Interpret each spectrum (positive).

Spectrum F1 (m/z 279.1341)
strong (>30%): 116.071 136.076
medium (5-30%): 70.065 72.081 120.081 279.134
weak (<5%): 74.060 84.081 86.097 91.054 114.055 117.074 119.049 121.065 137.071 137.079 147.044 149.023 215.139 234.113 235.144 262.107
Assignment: Level 2: tyrosyl-proline | C14H18N2O4 | [M+H]+ | NC(Cc1ccc(O)cc1)C(=O)N1CCCC1C(=O)O A positional isomer or stereoisomer could give the same spectrum. (Carboxylic acids and derivatives). Observed at 41 s.
Peak assignments: 70.065: C4H8N+ pyrrolinium (proline/pyrrolidine immonium); 72.081: C4H10N+; 84.081: C5H10N+ (loss of C9H9NO4); 86.097: C5H12N+ (loss of C9H7NO4); 91.054: C7H7+ benzyl/tropylium; 114.055: C5H8NO2+ (piece *N1CCCC1C(=O)O); 116.071: C5H10NO2+ (piece *N1CCCC1C(=O)O); 119.049: C8H7O+ (loss of C6H12N2O3); 120.081: C8H10N+ phenylalanine immonium; 121.065: C8H9O+ (loss of C6H10N2O3); 136.076: C8H10NO+ tyrosine immonium; 147.044: C9H7O2+ (loss of C5H12N2O2); 149.023: C8H5O3+ (loss of C6H14N2O); 234.113: C13H16NO3+ (loss of CH3NO); 262.107: C14H16NO4+ (loss of NH3); 279.134: C14H19N2O4+ (precursor)

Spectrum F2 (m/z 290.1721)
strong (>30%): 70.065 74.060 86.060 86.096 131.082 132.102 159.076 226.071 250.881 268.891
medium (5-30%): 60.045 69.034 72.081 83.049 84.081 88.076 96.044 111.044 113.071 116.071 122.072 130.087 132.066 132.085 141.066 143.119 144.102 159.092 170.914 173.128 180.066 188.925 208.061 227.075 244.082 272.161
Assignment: C12H24N3O5+; most likely C12H23N3O5 as [M+H]+. No structure assigned. Observed at 41 s.
Peak assignments: 60.045: C2H6NO+; 69.034: C4H5O+; 70.065: C4H8N+; 72.081: C4H10N+; 74.060: C3H8NO+; 83.049: C5H7O+; 84.081: C5H10N+; 86.060: C4H8NO+; 86.096: C5H12N+; 88.076: C4H10NO+; 96.044: C5H6NO+ (loss of C7H18N2O4); 111.044: C6H7O2+ (loss of C6H17N3O3); 113.071: C5H9N2O+ (loss of C7H15NO4); 116.071: C5H10NO2+ (loss of C7H14N2O3); 122.072: C6H8N3+ (loss of C6H16O5); 130.087: C6H12NO2+ (loss of C6H12N2O3); 131.082: C5H11N2O2+ (loss of C7H13NO3); 132.066: C5H10NO3+ (loss of C7H14N2O2); 132.102: C6H14NO2+ (loss of C6H10N2O3); 141.066: C6H9N2O2+ (loss of C6H15NO3); 143.119: C7H15N2O+ (loss of C5H9NO4); 144.102: C7H14NO2+ (loss of C5H10N2O3); 159.076: C6H11N2O3+ (loss of C6H13NO2); 159.092: C10H11N2+ (loss of C2H13NO5); 173.128: C8H17N2O2+ (loss of C4H7NO3); 180.066: C9H10NO3+ (loss of C3H14N2O2); 272.161: C12H22N3O4+ (loss of H2O)

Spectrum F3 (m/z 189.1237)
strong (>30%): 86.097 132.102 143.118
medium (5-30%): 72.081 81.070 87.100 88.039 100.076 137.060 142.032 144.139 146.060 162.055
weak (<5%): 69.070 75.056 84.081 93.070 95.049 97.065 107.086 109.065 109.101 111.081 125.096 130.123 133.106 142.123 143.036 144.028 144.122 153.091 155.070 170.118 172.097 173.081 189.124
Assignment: C8H17N2O3+; most likely C8H16N2O3 as [M+H]+. No structure assigned. Class: Carboxylic acids and derivatives. Observed at 44 s.
Peak assignments: 72.081: C4H10N+ (loss of C4H7NO3); 75.056: C2H7N2O+ (loss of C6H10O2); 81.070: C6H9+ (loss of C2H8N2O3); 86.097: C5H12N+ (loss of C3H5NO3); 88.039: C3H6NO2+ (loss of C5H11NO); 95.049: C6H7O+ (loss of C2H10N2O2); 100.076: C5H10NO+ (loss of C3H7NO2); 111.081: C7H11O+ (loss of CH6N2O2); 132.102: C6H14NO2+ (loss of C2H3NO); 143.118: C7H15N2O+ (loss of CH2O2); 189.124: C8H17N2O3+ (precursor)
Candidates for C8H16N2O3 [M+H]+, with the chance of each: Gly-Leu, CC(C)CC(NC(=O)CN)C(=O)O (0.30); Gly-Ile, CCC(C)C(NC(=O)CN)C(=O)O (0.05); not listed (0.65)

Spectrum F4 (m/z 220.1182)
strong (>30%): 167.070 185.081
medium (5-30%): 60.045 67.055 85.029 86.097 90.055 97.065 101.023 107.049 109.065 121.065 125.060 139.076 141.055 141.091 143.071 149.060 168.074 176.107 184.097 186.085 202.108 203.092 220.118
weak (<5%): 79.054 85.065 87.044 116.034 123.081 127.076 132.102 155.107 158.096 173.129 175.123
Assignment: Ion formula C9H18NO5+; adduct and structure open. Observed at 44 s.
Peak assignments: 67.055: C5H7+ (loss of C4H11NO5); 79.054: C6H7+ (loss of C3H11NO5); 85.029: C4H5O2+ (loss of C5H13NO3); 85.065: C5H9O+ (loss of C4H9NO4); 87.044: C4H7O2+ (loss of C5H11NO3); 97.065: C6H9O+ (loss of C3H9NO4); 101.023: C4H5O3+ (loss of C5H13NO2); 107.049: C7H7O+ (loss of C2H11NO4); 109.065: C7H9O+ (loss of C2H9NO4); 121.065: C8H9O+ (loss of CH9NO4); 123.081: C8H11O+ (loss of CH7NO4); 125.060: C7H9O2+ (loss of C2H9NO3); 139.076: C8H11O2+ (loss of CH7NO3); 141.055: C7H9O3+ (loss of C2H9NO2); 141.091: C8H13O2+ (loss of CH5NO3); 143.071: C7H11O3+ (loss of C2H7NO2); 149.060: C9H9O2+ (loss of H9NO3); 167.070: C9H11O3+ (loss of 2 H2O + NH3); 184.097: C9H14NO3+ (loss of 2 H2O); 185.081: C9H13O4+ (loss of H2O + NH3); 202.108: C9H16NO4+ (loss of H2O); 203.092: C9H15O5+ (loss of NH3); 220.118: C9H18NO5+ (precursor)

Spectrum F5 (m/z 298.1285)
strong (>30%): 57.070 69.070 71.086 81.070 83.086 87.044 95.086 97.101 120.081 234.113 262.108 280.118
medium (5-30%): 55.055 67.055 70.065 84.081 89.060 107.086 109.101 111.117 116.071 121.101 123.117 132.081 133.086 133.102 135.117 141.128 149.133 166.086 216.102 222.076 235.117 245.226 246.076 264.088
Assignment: C14H20NO6+; most likely C14H19NO6 as [M+H]+. No structure assigned. Observed at 45 s.
Peak assignments: 55.055: C4H7+; 57.070: C4H9+; 67.055: C5H7+; 69.070: C5H9+; 70.065: C4H8N+; 71.086: C5H11+; 81.070: C6H9+; 83.086: C6H11+; 84.081: C5H10N+; 87.044: C4H7O2+; 89.060: C4H9O2+; 95.086: C7H11+; 97.101: C7H13+; 107.086: C8H11+ (loss of C6H9NO6); 109.101: C8H13+ (loss of C6H7NO6); 111.117: C8H15+ (loss of C6H5NO6); 116.071: C5H10NO2+ (loss of C9H10O4); 120.081: C8H10N+ (loss of C6H10O6); 121.101: C9H13+ (loss of C5H7NO6); 123.117: C9H15+ (loss of C5H5NO6); 132.081: C9H10N+ (loss of C5H10O6); 133.086: C6H13O3+ (loss of C8H7NO3); 133.102: C10H13+ (loss of C4H7NO6); 135.117: C10H15+ (loss of C4H5NO6); 141.128: C9H17O+ (loss of C5H3NO5); 149.133: C11H17+ (loss of C3H3NO6); 166.086: C9H12NO2+ (loss of C5H8O4); 216.102: C13H14NO2+ (loss of CH6O4); 222.076: C11H12NO4+ (loss of C3H8O2); 234.113: C13H16NO3+ (loss of CH2O2 + H2O); 246.076: C13H12NO4+ (loss of CH8O2); 262.108: C14H16NO4+ (loss of 2 H2O); 264.088: C13H14NO5+ (loss of CH6O); 280.118: C14H18NO5+ (loss of H2O)
Candidates for C14H19NO6 [M+H]+, with the chance of each: O=C(O)C(Cc1ccccc1)NCC1(O)OCC(O)C1O (0.09); O=C(O)C(Cc1ccccc1)NCC(=O)C(O)C(O)CO (0.08); not listed (0.83)

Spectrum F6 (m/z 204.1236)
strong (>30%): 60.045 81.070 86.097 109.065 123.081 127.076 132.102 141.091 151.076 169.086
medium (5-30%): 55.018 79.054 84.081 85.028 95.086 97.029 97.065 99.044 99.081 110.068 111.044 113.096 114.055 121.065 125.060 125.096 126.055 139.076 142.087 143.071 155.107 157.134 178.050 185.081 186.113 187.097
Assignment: Ion formula C9H18NO4+; adduct and structure open. Observed at 45 s.
Peak assignments: 55.018: C3H3O+ (loss of C6H15NO3); 79.054: C6H7+ (loss of C3H11NO4); 81.070: C6H9+ (loss of C3H9NO4); 85.028: C4H5O2+ (loss of C5H13NO2); 95.086: C7H11+ (loss of C2H7NO4); 97.029: C5H5O2+ (loss of C4H13NO2); 97.065: C6H9O+ (loss of C3H9NO3); 99.044: C5H7O2+ (loss of C4H11NO2); 99.081: C6H11O+ (loss of C3H7NO3); 109.065: C7H9O+ (loss of C2H9NO3); 111.044: C6H7O2+ (loss of C3H11NO2); 113.096: C7H13O+ (loss of C2H5NO3); 121.065: C8H9O+ (loss of CH9NO3); 123.081: C8H11O+ (loss of CH7NO3); 125.060: C7H9O2+ (loss of C2H9NO2); 125.096: C8H13O+ (loss of CH5NO3); 127.076: C7H11O2+ (loss of C2H7NO2); 139.076: C8H11O2+ (loss of CH7NO2); 141.091: C8H13O2+ (loss of CH5NO2); 143.071: C7H11O3+ (loss of C2H7NO); 151.076: C9H11O2+ (loss of 2 H2O + NH3); 169.086: C9H13O3+ (loss of H2O + NH3); 186.113: C9H16NO3+ (loss of H2O); 187.097: C9H15O4+ (loss of NH3)

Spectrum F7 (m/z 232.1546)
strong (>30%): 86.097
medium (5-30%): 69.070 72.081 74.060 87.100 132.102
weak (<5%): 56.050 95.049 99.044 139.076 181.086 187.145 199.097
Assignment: Ion formula C11H22NO4+; adduct and structure open. Class: Carboxylic acids and derivatives. Observed at 47 s.
Peak assignments: 69.070: C5H9+ (loss of C6H13NO4); 72.081: C4H10N+ (loss of C7H12O4); 74.060: C3H8NO+ (loss of C8H14O3); 86.097: C5H12N+ (loss of C6H10O4); 132.102: C6H14NO2+ (loss of C5H8O2)

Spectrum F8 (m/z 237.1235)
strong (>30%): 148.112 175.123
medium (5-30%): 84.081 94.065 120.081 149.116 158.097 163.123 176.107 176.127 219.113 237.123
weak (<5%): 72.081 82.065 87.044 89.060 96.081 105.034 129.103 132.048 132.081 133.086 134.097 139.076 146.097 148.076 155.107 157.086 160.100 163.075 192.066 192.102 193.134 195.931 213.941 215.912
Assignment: Ion formula C12H17N2O3+; adduct and structure open. Observed at 47 s.
Peak assignments: 82.065: C5H8N+ (loss of C7H9NO3); 84.081: C5H10N+ (loss of C7H7NO3); 94.065: C6H8N+ (loss of C6H9NO3); 120.081: C8H10N+ (loss of C4H7NO3); 134.097: C9H12N+ (loss of C3H5NO3); 148.112: C10H14N+ (loss of C2H3NO3); 158.097: C11H12N+ (loss of CH5NO3); 163.123: C10H15N2+ (loss of C2H2O3); 175.123: C11H15N2+ (loss of CH2O3); 176.107: C11H14NO+ (loss of CH3NO2); 192.066: C10H10NO3+ (loss of C2H7N); 193.134: C11H17N2O+ (loss of CO2); 219.113: C12H15N2O2+ (loss of H2O); 237.123: C12H17N2O3+ (precursor)
Candidates for C12H18N2O4 [M+H-H2O]+, with the chance of each: pyrraline, NC(CCCCn1c(C=O)ccc1CO)C(=O)O (0.25); not listed (0.75)

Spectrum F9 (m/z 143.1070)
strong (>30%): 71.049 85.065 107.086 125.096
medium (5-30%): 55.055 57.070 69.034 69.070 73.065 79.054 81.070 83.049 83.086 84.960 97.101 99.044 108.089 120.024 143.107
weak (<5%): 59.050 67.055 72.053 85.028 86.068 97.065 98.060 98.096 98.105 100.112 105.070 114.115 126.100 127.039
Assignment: Ion formula C8H15O2+; adduct and structure open. Observed at 51 s.
Peak assignments: 55.055: C4H7+ (loss of C4H8O2); 57.070: C4H9+ (loss of C4H6O2); 67.055: C5H7+ (loss of C3H8O2); 69.034: C4H5O+ (loss of C4H10O); 69.070: C5H9+ (loss of C3H6O2); 71.049: C4H7O+ (loss of C4H8O); 73.065: C4H9O+ (loss of C4H6O); 79.054: C6H7+ (loss of C2H8O2); 81.070: C6H9+ (loss of C2H6O2); 83.049: C5H7O+ (loss of C3H8O); 83.086: C6H11+ (loss of C2H4O2); 85.028: C4H5O2+ (loss of C4H10); 85.065: C5H9O+ (loss of C3H6O); 97.065: C6H9O+ (loss of C2H6O); 97.101: C7H13+ (loss of CH2O2); 99.044: C5H7O2+ (loss of C3H8); 107.086: C8H11+ (loss of 2 H2O); 125.096: C8H13O+ (loss of H2O); 143.107: C8H15O2+ (precursor)

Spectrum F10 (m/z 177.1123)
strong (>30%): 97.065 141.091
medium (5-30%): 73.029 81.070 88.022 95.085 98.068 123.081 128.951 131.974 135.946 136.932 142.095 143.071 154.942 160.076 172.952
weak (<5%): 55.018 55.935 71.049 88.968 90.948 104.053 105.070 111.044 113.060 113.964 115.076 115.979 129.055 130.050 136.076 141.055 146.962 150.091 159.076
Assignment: C8H17O4+; most likely C8H16O4 as [M+H]+. No structure assigned. Observed at 51 s.
Peak assignments: 73.029: C3H5O2+ (loss of C5H12O2); 81.070: C6H9+ (loss of C2H8O4); 95.085: C7H11+ (loss of CH6O4); 97.065: C6H9O+ (loss of C2H8O3); 113.060: C6H9O2+ (loss of C2H8O2); 123.081: C8H11O+ (loss of 3 H2O); 141.091: C8H13O2+ (loss of 2 H2O); 143.071: C7H11O3+ (loss of CH6O)
Candidates for C8H16O4 [M+H]+, with the chance of each: CC(O)C1(O)CCC(O)OC1C (in silico) (0.18); 2,3-Dihydropyrenophorolic acid, CC(O)CCC(O)CCC(=O)O (0.04); not listed (0.78)

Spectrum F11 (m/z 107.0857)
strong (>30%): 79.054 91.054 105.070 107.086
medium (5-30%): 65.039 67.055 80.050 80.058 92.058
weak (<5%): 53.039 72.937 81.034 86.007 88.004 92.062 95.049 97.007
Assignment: Ion formula C8H11+; adduct and structure open. Observed at 52 s.
Peak assignments: 65.039: C5H5+ (loss of C3H6); 67.055: C5H7+ (loss of C3H4); 79.054: C6H7+ (loss of C2H4); 91.054: C7H7+ (loss of CH4); 107.086: C8H11+ (precursor)
Candidates for C8H12O [M+H-H2O]+, with the chance of each: 2,5-dimethylcyclohexa-2,4-dien-1-ol, CC1=CC=C(C)C(O)C1 (0.07); 1,5-dimethylcyclohexa-2,4-dien-1-ol, CC1=CC=CC(C)(O)C1 (0.06); 1,4-dimethylcyclohexa-2,4-dien-1-ol, CC1=CCC(C)(O)C=C1 (0.05); not listed (0.82)

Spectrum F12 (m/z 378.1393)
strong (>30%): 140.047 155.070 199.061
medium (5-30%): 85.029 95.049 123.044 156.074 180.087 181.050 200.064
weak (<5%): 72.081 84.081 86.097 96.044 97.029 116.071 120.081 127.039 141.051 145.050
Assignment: Glucosyringic acid, COc1cc(C(=O)O)cc(OC)c1OC1OC(CO)C(O)C(O)C1O or a close isomer (C15H20O10, [M+NH4]+). Class: Tannins. Observed at 54 s.
Peak assignments: 85.029: C4H5O2+; 95.049: C6H7O+; 123.044: C7H7O2+; 140.047: C7H8O3+•; 155.070: C8H11O3+; 180.087: C6H14NO5+ (loss of C9H10O5); 181.050: C9H9O4+ (loss of C6H15NO6); 199.061: C9H11O5+ (loss of C6H13NO5)
Candidates for C15H20O10 [M+NH4]+, with the chance of each: Glucosyringic acid, COc1cc(C(=O)O)cc(OC)c1OC1OC(CO)C(O)C(O)C1O (0.40); Benzoic acid + 1O, 2MeO, O-Hex, COc1cc(C(=O)OC2OC(CO)C(O)C(O)C2O)cc(OC)c1O (0.12); not listed (0.48)

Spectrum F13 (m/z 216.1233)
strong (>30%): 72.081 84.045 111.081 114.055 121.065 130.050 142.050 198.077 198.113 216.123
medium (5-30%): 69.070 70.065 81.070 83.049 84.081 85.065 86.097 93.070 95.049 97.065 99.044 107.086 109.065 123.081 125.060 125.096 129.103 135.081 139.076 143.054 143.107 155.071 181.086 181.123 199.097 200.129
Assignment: C10H18NO4+; most likely C10H17NO4 as [M+H]+. No structure assigned. Observed at 55 s.
Peak assignments: 69.070: C5H9+ (loss of C5H9NO4); 70.065: C4H8N+ (loss of C6H10O4); 72.081: C4H10N+ (loss of C6H8O4); 81.070: C6H9+ (loss of C4H9NO4); 83.049: C5H7O+ (loss of C5H11NO3); 84.045: C4H6NO+ (loss of C6H12O3); 84.081: C5H10N+ (loss of C5H8O4); 85.065: C5H9O+ (loss of C5H9NO3); 86.097: C5H12N+ (loss of C5H6O4); 93.070: C7H9+ (loss of C3H9NO4); 95.049: C6H7O+ (loss of C4H11NO3); 97.065: C6H9O+ (loss of C4H9NO3); 99.044: C5H7O2+ (loss of C5H11NO2); 107.086: C8H11+ (loss of C2H7NO4); 109.065: C7H9O+ (loss of C3H9NO3); 111.081: C7H11O+ (loss of C3H7NO3); 114.055: C5H8NO2+ (loss of C5H10O2); 121.065: C8H9O+ (loss of C2H9NO3); 123.081: C8H11O+ (loss of C2H7NO3); 125.060: C7H9O2+ (loss of C3H9NO2); 125.096: C8H13O+ (loss of C2H5NO3); 130.050: C5H8NO3+ (loss of C5H10O); 135.081: C9H11O+ (loss of CH7NO3); 139.076: C8H11O2+ (loss of C2H7NO2); 142.050: C6H8NO3+ (loss of C4H10O); 143.107: C8H15O2+ (loss of C2H3NO2); 155.071: C8H11O3+ (loss of C2H7NO); 181.086: C10H13O3+ (loss of H2O + NH3); 198.113: C10H16NO3+ (loss of H2O); 199.097: C10H15O4+ (loss of NH3); 216.123: C10H18NO4+ (precursor)

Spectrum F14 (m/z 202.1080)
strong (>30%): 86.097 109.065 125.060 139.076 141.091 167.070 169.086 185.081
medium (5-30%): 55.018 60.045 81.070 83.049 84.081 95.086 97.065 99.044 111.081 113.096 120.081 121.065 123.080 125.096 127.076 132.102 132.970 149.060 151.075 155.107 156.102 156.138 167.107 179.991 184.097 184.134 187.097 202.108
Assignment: Ion formula C9H16NO4+; adduct and structure open. Observed at 56 s.
Peak assignments: 55.018: C3H3O+ (loss of C6H13NO3); 81.070: C6H9+ (loss of C3H7NO4); 83.049: C5H7O+ (loss of C4H9NO3); 95.086: C7H11+ (loss of C2H5NO4); 97.065: C6H9O+ (loss of C3H7NO3); 99.044: C5H7O2+ (loss of C4H9NO2); 109.065: C7H9O+ (loss of C2H7NO3); 111.081: C7H11O+ (loss of C2H5NO3); 113.096: C7H13O+ (loss of C2H3NO3); 121.065: C8H9O+ (loss of CH7NO3); 123.080: C8H11O+ (loss of CH5NO3); 125.060: C7H9O2+ (loss of C2H7NO2); 125.096: C8H13O+ (loss of CH3NO3); 127.076: C7H11O2+ (loss of C2H5NO2); 139.076: C8H11O2+ (loss of CH5NO2); 141.091: C8H13O2+ (loss of CH3NO2); 149.060: C9H9O2+ (loss of 2 H2O + NH3); 156.102: C8H14NO2+ (loss of CH2O2); 167.070: C9H11O3+ (loss of H2O + NH3); 184.097: C9H14NO3+ (loss of H2O); 185.081: C9H13O4+ (loss of NH3); 202.108: C9H16NO4+ (precursor)

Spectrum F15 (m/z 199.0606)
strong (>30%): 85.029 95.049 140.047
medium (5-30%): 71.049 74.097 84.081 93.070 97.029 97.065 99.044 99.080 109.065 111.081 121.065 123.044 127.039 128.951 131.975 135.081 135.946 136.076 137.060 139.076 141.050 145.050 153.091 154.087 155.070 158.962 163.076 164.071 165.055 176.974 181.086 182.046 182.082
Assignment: C9H11O5+; most likely C9H10O5 as [M+H]+. No structure assigned. Class: Benzene and substituted derivatives. Observed at 57 s.
Peak assignments: 71.049: C4H7O+ (loss of C5H4O4); 85.029: C4H5O2+ (loss of C5H6O3); 93.070: C7H9+ (loss of C2H2O5); 95.049: C6H7O+ (loss of C3H4O4); 97.029: C5H5O2+ (loss of C4H6O3); 97.065: C6H9O+ (loss of C3H2O4); 99.044: C5H7O2+ (loss of C4H4O3); 99.080: C6H11O+ (loss of C3O4); 109.065: C7H9O+ (loss of C2H2O4); 111.081: C7H11O+ (loss of C2O4); 121.065: C8H9O+ (loss of CH2O4); 123.044: C7H7O2+ (loss of C2H4O3); 127.039: C6H7O3+ (loss of C3H4O2); 137.060: C8H9O2+ (loss of CH2O3); 140.047: C7H8O3+•; 145.050: C6H9O4+ (loss of C3H2O); 155.070: C8H11O3+ (loss of CO2)
Candidates for C9H10O5 [M+H]+, with the chance of each: Syringic acid, COc1cc(C(=O)O)cc(OC)c1O (0.15); 3-Hydroxy-4,5-dimethoxybenzoic acid, COc1cc(C(=O)O)cc(O)c1OC (0.10); not listed (0.75)

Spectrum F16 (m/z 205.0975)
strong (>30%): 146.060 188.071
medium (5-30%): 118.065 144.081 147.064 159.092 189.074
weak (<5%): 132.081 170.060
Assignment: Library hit: Tryptophan; C11H12N2O2; [M+H]+; c12ccccc1c(CC(N)C(=O)O)c[nH]2. Could also be O=C(O)CNCc1c[nH]c2ccccc12. Class: Indoles and derivatives. Observed at 60 s.
Peak assignments: 118.065: C8H8N+ (loss of C3H5NO2); 132.081: C9H10N+ (loss of C2H3NO2); 144.081: C10H10N+ (loss of CH3NO2); 146.060: C9H8NO+ (loss of C2H5NO); 159.092: C10H11N2+ (loss of CH2O2); 170.060: C11H8NO+ (loss of H2O + NH3); 188.071: C11H10NO2+ (loss of NH3)

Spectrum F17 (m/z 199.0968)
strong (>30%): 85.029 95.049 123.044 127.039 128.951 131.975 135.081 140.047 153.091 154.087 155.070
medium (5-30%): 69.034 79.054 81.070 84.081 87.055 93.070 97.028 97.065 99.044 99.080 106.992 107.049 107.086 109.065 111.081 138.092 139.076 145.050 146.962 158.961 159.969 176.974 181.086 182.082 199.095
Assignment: Ion C10H15O4+; neutral C10H14O4, RDBE 4; structure open. Observed at 61 s.
Peak assignments: 69.034: C4H5O+ (loss of C6H10O3); 79.054: C6H7+ (loss of C4H8O4); 81.070: C6H9+ (loss of C4H6O4); 85.029: C4H5O2+ (loss of C6H10O2); 93.070: C7H9+ (loss of C3H6O4); 95.049: C6H7O+ (loss of C4H8O3); 97.028: C5H5O2+ (loss of C5H10O2); 97.065: C6H9O+ (loss of C4H6O3); 99.044: C5H7O2+ (loss of C5H8O2); 99.080: C6H11O+ (loss of C4H4O3); 107.049: C7H7O+ (loss of C3H8O3); 107.086: C8H11+ (loss of C2H4O4); 109.065: C7H9O+ (loss of C3H6O3); 111.081: C7H11O+ (loss of C3H4O3); 123.044: C7H7O2+ (loss of C3H8O2); 127.039: C6H7O3+ (loss of C4H8O); 135.081: C9H11O+ (loss of CH2O2 + H2O); 139.076: C8H11O2+ (loss of C2H4O2); 140.047: C7H8O3+•; 145.050: C6H9O4+ (loss of C4H6); 153.091: C9H13O2+ (loss of CH2O2); 155.070: C8H11O3+ (loss of C2H4O); 181.086: C10H13O3+ (loss of H2O); 199.095: C10H15O4+ (precursor)

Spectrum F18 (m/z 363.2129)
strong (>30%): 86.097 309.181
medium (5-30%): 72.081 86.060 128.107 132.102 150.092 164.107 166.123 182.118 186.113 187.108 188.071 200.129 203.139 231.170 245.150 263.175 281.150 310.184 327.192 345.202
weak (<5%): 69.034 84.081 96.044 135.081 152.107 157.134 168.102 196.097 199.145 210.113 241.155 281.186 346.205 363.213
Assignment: C16H31N2O7+; most likely C16H30N2O7 as [M+H]+. No structure assigned. Observed at 65 s.
Peak assignments: 72.081: C4H10N+; 86.060: C4H8NO+; 86.097: C5H12N+; 96.044: C5H6NO+; 128.107: C7H14NO+; 132.102: C6H14NO2+; 150.092: C9H12NO+; 152.107: C9H14NO+; 164.107: C10H14NO+ (loss of C6H17NO6); 166.123: C10H16NO+ (loss of C6H15NO6); 168.102: C9H14NO2+ (loss of C7H17NO5); 182.118: C10H16NO2+ (loss of C6H15NO5); 186.113: C9H16NO3+ (loss of C7H15NO4); 187.108: C8H15N2O3+ (loss of C8H16O4); 188.071: C11H10NO2+ (loss of C5H21NO5); 200.129: C10H18NO3+ (loss of C6H13NO4); 203.139: C9H19N2O3+ (loss of C7H12O4); 231.170: C11H23N2O3+ (loss of C5H8O4); 241.155: C12H21N2O3+ (loss of C4H10O4); 245.150: C11H21N2O4+ (loss of C5H10O3); 263.175: C15H23N2O2+ (loss of CH8O5); 281.150: C14H21N2O4+ (loss of C2H10O3); 281.186: C15H25N2O3+ (loss of CH6O4); 309.181: C16H25N2O4+ (loss of 3 H2O); 327.192: C16H27N2O5+ (loss of 2 H2O); 345.202: C16H29N2O6+ (loss of H2O); 363.213: C16H31N2O7+ (precursor)

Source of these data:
Species: Homo sapiens
Acquired on: Q Exactive
Study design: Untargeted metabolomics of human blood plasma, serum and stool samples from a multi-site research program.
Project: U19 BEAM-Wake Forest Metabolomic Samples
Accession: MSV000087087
